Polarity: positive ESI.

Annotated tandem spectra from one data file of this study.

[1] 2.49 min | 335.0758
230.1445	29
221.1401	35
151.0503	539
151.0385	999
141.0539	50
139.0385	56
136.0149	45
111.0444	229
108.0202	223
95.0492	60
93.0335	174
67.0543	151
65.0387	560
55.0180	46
Ion C16H15O8+, likely [M+H]+ of C16H14O8; structure open.
Possible structures for C16H14O8 [M+H]+ (probability): 21% COc1cc(C(=O)Oc2cc(O)cc(O)c2CC(=O)O)ccc1O; 79% not listed
Peak assignments: 55.0180 = C3H3O+; 65.0387 = C5H5+; 67.0543 = C5H7+; 93.0335 = C6H5O+; 95.0492 = C6H7O+; 108.0202 = C6H4O2+•; 111.0444 = C6H7O2+; 139.0385 = C7H7O3+ loss of C9H8O5; 141.0539 = C7H9O3+ loss of C9H6O5; 151.0385 = C8H7O3+ loss of C8H8O5

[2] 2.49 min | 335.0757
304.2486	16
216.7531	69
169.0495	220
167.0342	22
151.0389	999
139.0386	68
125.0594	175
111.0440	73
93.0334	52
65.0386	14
Ion C16H15O8+, likely [M+H]+ of C16H14O8; structure open.
Possible structures for C16H14O8 [M+H]+ (probability): 13% COc1cc(C(=O)Oc2cc(O)cc(O)c2CC(=O)O)ccc1O; 87% not listed
Peak assignments: 93.0334 = C6H5O+; 111.0440 = C6H7O2+; 125.0594 = C7H9O2+; 139.0386 = C7H7O3+ loss of C9H8O5; 151.0389 = C8H7O3+ loss of C8H8O5; 169.0495 = C8H9O4+ loss of C8H6O4

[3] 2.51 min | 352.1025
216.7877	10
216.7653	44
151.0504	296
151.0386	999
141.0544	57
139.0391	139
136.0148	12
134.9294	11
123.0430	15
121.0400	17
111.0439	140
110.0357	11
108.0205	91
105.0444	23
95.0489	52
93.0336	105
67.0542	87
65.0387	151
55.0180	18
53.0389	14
Ion C16H18NO8+, likely [M+NH4]+ of C16H14O8; structure open.
Possible structures for C16H14O8 [M+NH4]+ (probability): 48% COc1cc(C(=O)Oc2cc(O)cc(O)c2CC(=O)O)ccc1O; 4% COc1cc(C(=O)OOC(=O)c2ccc(O)c(OC)c2)ccc1O; 48% not listed
Peak assignments: 65.0387 = C5H5+; 67.0542 = C5H7+; 93.0336 = C6H5O+; 95.0489 = C6H7O+; 111.0439 = C6H7O2+; 139.0391 = C7H7O3+; 141.0544 = C7H9O3+; 151.0386 = C8H7O3+

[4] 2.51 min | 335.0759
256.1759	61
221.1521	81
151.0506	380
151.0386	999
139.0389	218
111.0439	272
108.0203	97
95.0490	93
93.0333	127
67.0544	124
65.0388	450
Ion C16H15O8+, likely [M+H]+ of C16H14O8; structure open.
Possible structures for C16H14O8 [M+H]+ (probability): 21% COc1cc(C(=O)Oc2cc(O)cc(O)c2CC(=O)O)ccc1O; 79% not listed
Peak assignments: 65.0388 = C5H5+; 67.0544 = C5H7+; 93.0333 = C6H5O+; 95.0490 = C6H7O+; 111.0439 = C6H7O2+; 139.0389 = C7H7O3+ loss of C9H8O5; 151.0386 = C8H7O3+ loss of C8H8O5

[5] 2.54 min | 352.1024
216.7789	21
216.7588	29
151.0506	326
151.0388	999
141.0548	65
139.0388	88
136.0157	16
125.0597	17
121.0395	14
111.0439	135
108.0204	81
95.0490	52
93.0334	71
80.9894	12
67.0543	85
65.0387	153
Ion C16H18NO8+, likely [M+NH4]+ of C16H14O8; structure open.
Possible structures for C16H14O8 [M+NH4]+ (probability): 48% COc1cc(C(=O)Oc2cc(O)cc(O)c2CC(=O)O)ccc1O; 4% COc1cc(C(=O)OOC(=O)c2ccc(O)c(OC)c2)ccc1O; 48% not listed
Peak assignments: 65.0387 = C5H5+; 67.0543 = C5H7+; 93.0334 = C6H5O+; 95.0490 = C6H7O+; 111.0439 = C6H7O2+; 139.0388 = C7H7O3+; 141.0548 = C7H9O3+; 151.0388 = C8H7O3+

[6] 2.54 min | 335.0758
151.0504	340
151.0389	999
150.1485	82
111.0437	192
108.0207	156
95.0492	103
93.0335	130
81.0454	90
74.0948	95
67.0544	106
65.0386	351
Ion C16H15O8+, likely [M+H]+ of C16H14O8; structure open.
Possible structures for C16H14O8 [M+H]+ (probability): 21% COc1cc(C(=O)Oc2cc(O)cc(O)c2CC(=O)O)ccc1O; 79% not listed
Peak assignments: 65.0386 = C5H5+; 67.0544 = C5H7+; 93.0335 = C6H5O+; 95.0492 = C6H7O+; 108.0207 = C6H4O2+•; 111.0437 = C6H7O2+; 151.0389 = C8H7O3+ loss of C8H8O5

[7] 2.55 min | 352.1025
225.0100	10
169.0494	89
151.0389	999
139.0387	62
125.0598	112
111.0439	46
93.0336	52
Ion C16H18NO8+, likely [M+NH4]+ of C16H14O8; structure open.
Peak assignments: 93.0336 = C6H5O+; 111.0439 = C6H7O2+; 125.0598 = C7H9O2+; 139.0387 = C7H7O3+; 151.0389 = C8H7O3+; 169.0494 = C8H9O4+ loss of C8H9NO4

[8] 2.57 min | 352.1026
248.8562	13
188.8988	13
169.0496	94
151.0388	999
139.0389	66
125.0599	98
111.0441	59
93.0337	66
Ion C16H18NO8+, likely [M+NH4]+ of C16H14O8; structure open.
Peak assignments: 93.0337 = C6H5O+; 111.0441 = C6H7O2+; 125.0599 = C7H9O2+; 139.0389 = C7H7O3+; 151.0388 = C8H7O3+; 169.0496 = C8H9O4+ loss of C8H9NO4

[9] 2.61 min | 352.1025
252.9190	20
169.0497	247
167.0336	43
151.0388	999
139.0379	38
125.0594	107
Ion C16H18NO8+, likely [M+NH4]+ of C16H14O8; structure open.
Peak assignments: 125.0594 = C7H9O2+; 151.0388 = C8H7O3+; 167.0336 = C8H7O4+ loss of C8H11NO4; 169.0497 = C8H9O4+ loss of C8H9NO4

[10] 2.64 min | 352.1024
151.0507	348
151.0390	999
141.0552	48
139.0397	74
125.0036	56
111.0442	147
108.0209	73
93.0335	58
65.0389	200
Ion C16H18NO8+, likely [M+NH4]+ of C16H14O8; structure open.
Possible structures for C16H14O8 [M+NH4]+ (probability): 48% COc1cc(C(=O)Oc2cc(O)cc(O)c2CC(=O)O)ccc1O; 4% COc1cc(C(=O)OOC(=O)c2ccc(O)c(OC)c2)ccc1O; 48% not listed
Peak assignments: 65.0389 = C5H5+; 93.0335 = C6H5O+; 111.0442 = C6H7O2+; 139.0397 = C7H7O3+; 141.0552 = C7H9O3+; 151.0390 = C8H7O3+

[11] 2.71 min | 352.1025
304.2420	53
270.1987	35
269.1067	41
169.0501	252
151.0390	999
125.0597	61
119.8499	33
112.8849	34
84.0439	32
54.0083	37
Ion C16H18NO8+, likely [M+NH4]+ of C16H14O8; structure open.
Peak assignments: 125.0597 = C7H9O2+; 151.0390 = C8H7O3+; 169.0501 = C8H9O4+ loss of C8H9NO4

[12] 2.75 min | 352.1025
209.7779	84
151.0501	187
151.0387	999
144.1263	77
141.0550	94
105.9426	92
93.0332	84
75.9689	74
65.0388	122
Ion C16H18NO8+, likely [M+NH4]+ of C16H14O8; structure open.
Possible structures for C16H14O8 [M+NH4]+ (probability): 48% COc1cc(C(=O)Oc2cc(O)cc(O)c2CC(=O)O)ccc1O; 4% COc1cc(C(=O)OOC(=O)c2ccc(O)c(OC)c2)ccc1O; 48% not listed
Peak assignments: 65.0388 = C5H5+; 93.0332 = C6H5O+; 141.0550 = C7H9O3+; 151.0387 = C8H7O3+

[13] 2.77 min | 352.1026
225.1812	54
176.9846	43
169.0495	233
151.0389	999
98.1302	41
Ion C16H18NO8+, likely [M+NH4]+ of C16H14O8; structure open.
Peak assignments: 151.0389 = C8H7O3+; 169.0495 = C8H9O4+ loss of C8H9NO4

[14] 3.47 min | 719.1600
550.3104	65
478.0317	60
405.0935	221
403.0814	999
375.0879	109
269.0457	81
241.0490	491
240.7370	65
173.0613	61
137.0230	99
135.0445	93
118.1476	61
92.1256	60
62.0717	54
Ion C36H31O16+, likely [M+H]+ of C36H30O16; structure open. Class: Flavonoids.
Possible structures for C36H30O16 [M+H]+ (probability): 8% fukugiside, O=C1c2c(O)cc(O)cc2OC(c2ccc(O)cc2)C1c1c(OC2OC(CO)C(O)C(O)C2O)cc(O)c2c(=O)cc(-c3ccc(O)c(O)c3)oc12; 3% O=C1c2c(O)cc(OC3OC(CO)C(O)C(O)C3O)cc2OC(c2ccc(O)cc2)C1c1c(O)cc(O)c2c(=O)cc(-c3ccc(O)c(O)c3)oc12 (in silico); 89% not listed
Peak assignments: 135.0445 = C8H7O2+; 137.0230 = C7H5O3+; 241.0490 = C14H9O4+; 403.0814 = C23H15O7+

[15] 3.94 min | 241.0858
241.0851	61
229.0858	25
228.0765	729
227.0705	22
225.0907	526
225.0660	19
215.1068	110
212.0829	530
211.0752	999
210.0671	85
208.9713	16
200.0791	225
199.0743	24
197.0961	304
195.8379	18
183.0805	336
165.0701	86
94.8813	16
Composition C15H13O3+; not identified further.
Peak assignments: 165.0701 = C13H9+ loss of C2H4O3; 183.0805 = C13H11O+ loss of C2H2O2; 197.0961 = C14H13O+ loss of CO2; 211.0752 = C14H11O2+ loss of CH2O; 212.0829 = C14H12O2+•; 241.0851 = C15H13O3+ (precursor)

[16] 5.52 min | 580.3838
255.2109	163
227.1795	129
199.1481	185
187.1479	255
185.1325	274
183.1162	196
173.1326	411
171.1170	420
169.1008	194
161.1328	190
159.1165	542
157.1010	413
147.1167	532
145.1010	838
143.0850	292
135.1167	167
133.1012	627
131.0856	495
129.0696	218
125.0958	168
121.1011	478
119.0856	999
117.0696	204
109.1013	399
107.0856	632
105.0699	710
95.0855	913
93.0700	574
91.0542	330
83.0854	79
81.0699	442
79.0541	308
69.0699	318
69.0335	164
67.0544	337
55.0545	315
Ion C32H54NO8+, likely [M+NH4]+ of C32H50O8; structure open.
Peak assignments: 55.0545 = C4H7+; 67.0544 = C5H7+; 69.0335 = C4H5O+; 69.0699 = C5H9+; 79.0541 = C6H7+; 81.0699 = C6H9+; 83.0854 = C6H11+; 91.0542 = C7H7+; 93.0700 = C7H9+; 95.0855 = C7H11+; 105.0699 = C8H9+; 107.0856 = C8H11+; 109.1013 = C8H13+; 117.0696 = C9H9+; 119.0856 = C9H11+; 121.1011 = C9H13+; 125.0958 = C8H13O+; 129.0696 = C10H9+; 131.0856 = C10H11+; 133.1012 = C10H13+; 135.1167 = C10H15+; 143.0850 = C11H11+; 145.1010 = C11H13+; 147.1167 = C11H15+; 157.1010 = C12H13+; 159.1165 = C12H15+; 161.1328 = C12H17+; 169.1008 = C13H13+; 171.1170 = C13H15+; 173.1326 = C13H17+; 183.1162 = C14H15+; 185.1325 = C14H17+; 187.1479 = C14H19+; 199.1481 = C15H19+; 227.1795 = C17H23+; 255.2109 = C19H27+

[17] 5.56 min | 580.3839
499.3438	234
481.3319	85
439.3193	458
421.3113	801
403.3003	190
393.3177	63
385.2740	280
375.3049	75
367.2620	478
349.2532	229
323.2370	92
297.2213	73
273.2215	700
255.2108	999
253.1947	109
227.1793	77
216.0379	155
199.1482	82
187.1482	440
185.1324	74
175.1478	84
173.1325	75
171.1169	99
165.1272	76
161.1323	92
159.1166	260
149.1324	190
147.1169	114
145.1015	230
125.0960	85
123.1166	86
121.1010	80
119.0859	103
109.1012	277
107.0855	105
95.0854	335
Ion C32H54NO8+, likely [M+NH4]+ of C32H50O8; structure open.
Possible structures for C32H50O8 [M+NH4]+ (probability): 39% CC(=O)OC(C1CC(C)C(C2(C)CCC34CC35CCC(O)C(C)(C)C5CCC4C2(C)C(=O)O)C(=O)O1)C(C)(C)O; 61% not listed
Peak assignments: 95.0854 = C7H11+; 107.0855 = C8H11+; 109.1012 = C8H13+; 119.0859 = C9H11+; 121.1010 = C9H13+; 123.1166 = C9H15+; 125.0960 = C8H13O+; 145.1015 = C11H13+; 147.1169 = C11H15+; 149.1324 = C11H17+; 159.1166 = C12H15+; 161.1323 = C12H17+; 165.1272 = C11H17O+; 171.1169 = C13H15+; 173.1325 = C13H17+; 175.1478 = C13H19+; 185.1324 = C14H17+; 187.1482 = C14H19+; 199.1482 = C15H19+; 227.1793 = C17H23+; 253.1947 = C19H25+; 255.2108 = C19H27+; 273.2215 = C19H29O+; 297.2213 = C21H29O+; 385.2740 = C25H37O3+ loss of C7H17NO5; 403.3003 = C29H39O+ loss of C3H15NO7; 421.3113 = C29H41O2+ loss of C3H13NO6; 481.3319 = C31H45O4+ loss of CH9NO4

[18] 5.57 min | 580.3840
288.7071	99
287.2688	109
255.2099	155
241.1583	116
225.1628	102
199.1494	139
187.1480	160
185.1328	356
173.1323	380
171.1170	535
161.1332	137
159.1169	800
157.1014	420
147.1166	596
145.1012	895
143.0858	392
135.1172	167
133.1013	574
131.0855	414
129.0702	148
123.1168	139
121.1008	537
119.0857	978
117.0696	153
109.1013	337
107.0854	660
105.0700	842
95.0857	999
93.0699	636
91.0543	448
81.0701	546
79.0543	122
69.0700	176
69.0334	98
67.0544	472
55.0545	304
Ion C32H54NO8+, likely [M+NH4]+ of C32H50O8; structure open.
Peak assignments: 55.0545 = C4H7+; 67.0544 = C5H7+; 69.0334 = C4H5O+; 69.0700 = C5H9+; 79.0543 = C6H7+; 81.0701 = C6H9+; 91.0543 = C7H7+; 93.0699 = C7H9+; 95.0857 = C7H11+; 105.0700 = C8H9+; 107.0854 = C8H11+; 109.1013 = C8H13+; 117.0696 = C9H9+; 119.0857 = C9H11+; 121.1008 = C9H13+; 123.1168 = C9H15+; 129.0702 = C10H9+; 131.0855 = C10H11+; 133.1013 = C10H13+; 135.1172 = C10H15+; 143.0858 = C11H11+; 145.1012 = C11H13+; 147.1166 = C11H15+; 157.1014 = C12H13+; 159.1169 = C12H15+; 161.1332 = C12H17+; 171.1170 = C13H15+; 173.1323 = C13H17+; 185.1328 = C14H17+; 187.1480 = C14H19+; 225.1628 = C17H21+; 241.1583 = C17H21O+; 255.2099 = C19H27+

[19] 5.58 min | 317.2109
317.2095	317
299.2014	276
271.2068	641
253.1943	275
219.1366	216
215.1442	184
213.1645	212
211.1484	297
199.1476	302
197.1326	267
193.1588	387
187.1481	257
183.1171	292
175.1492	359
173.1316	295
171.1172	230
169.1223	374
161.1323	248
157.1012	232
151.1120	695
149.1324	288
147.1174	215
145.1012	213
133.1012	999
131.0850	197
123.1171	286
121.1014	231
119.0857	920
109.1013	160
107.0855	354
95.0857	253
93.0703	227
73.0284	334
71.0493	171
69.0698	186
Composition C20H29O3+; not identified further.
Peak assignments: 69.0698 = C5H9+; 71.0493 = C4H7O+; 73.0284 = C3H5O2+; 93.0703 = C7H9+; 95.0857 = C7H11+; 107.0855 = C8H11+; 109.1013 = C8H13+; 119.0857 = C9H11+ loss of C11H18O3; 121.1014 = C9H13+ loss of C11H16O3; 123.1171 = C9H15+ loss of C11H14O3; 131.0850 = C10H11+ loss of C10H18O3; 133.1012 = C10H13+ loss of C10H16O3; 145.1012 = C11H13+ loss of C9H16O3; 147.1174 = C11H15+ loss of C9H14O3; 149.1324 = C11H17+ loss of C9H12O3; 151.1120 = C10H15O+ loss of C10H14O2; 157.1012 = C12H13+ loss of C8H16O3; 161.1323 = C12H17+ loss of C8H12O3; 169.1223 = C10H17O2+ loss of C10H12O; 171.1172 = C13H15+ loss of C7H14O3; 173.1316 = C13H17+ loss of C7H12O3; 183.1171 = C14H15+ loss of C6H14O3; 187.1481 = C14H19+ loss of C6H10O3; 193.1588 = C13H21O+ loss of C7H8O2; 197.1326 = C15H17+ loss of C5H12O3; 199.1476 = C15H19+ loss of C5H10O3; 211.1484 = C16H19+ loss of C4H10O3; 213.1645 = C16H21+ loss of C4H8O3; 253.1943 = C19H25+ loss of CH2O2 + H2O; 299.2014 = C20H27O2+ loss of H2O; 317.2095 = C20H29O3+ (precursor)

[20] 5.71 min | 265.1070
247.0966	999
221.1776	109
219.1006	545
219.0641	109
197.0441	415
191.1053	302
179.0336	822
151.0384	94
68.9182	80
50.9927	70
Ion C14H17O5+, likely [M+H]+ of C14H16O5; structure open.
Possible structures for C14H16O5 [M+H]+ (probability): 20% Oxosorbicillinol (tautomer), CC=CC=CC(O)=C1C(=O)C(C)(O)C(=O)C(C)=C1O; 80% not listed
Peak assignments: 151.0384 = C8H7O3+ loss of C6H10O2; 179.0336 = C9H7O4+ loss of C5H10O; 197.0441 = C9H9O5+ loss of C5H8; 219.1006 = C13H15O3+ loss of CH2O2; 247.0966 = C14H15O4+ loss of H2O
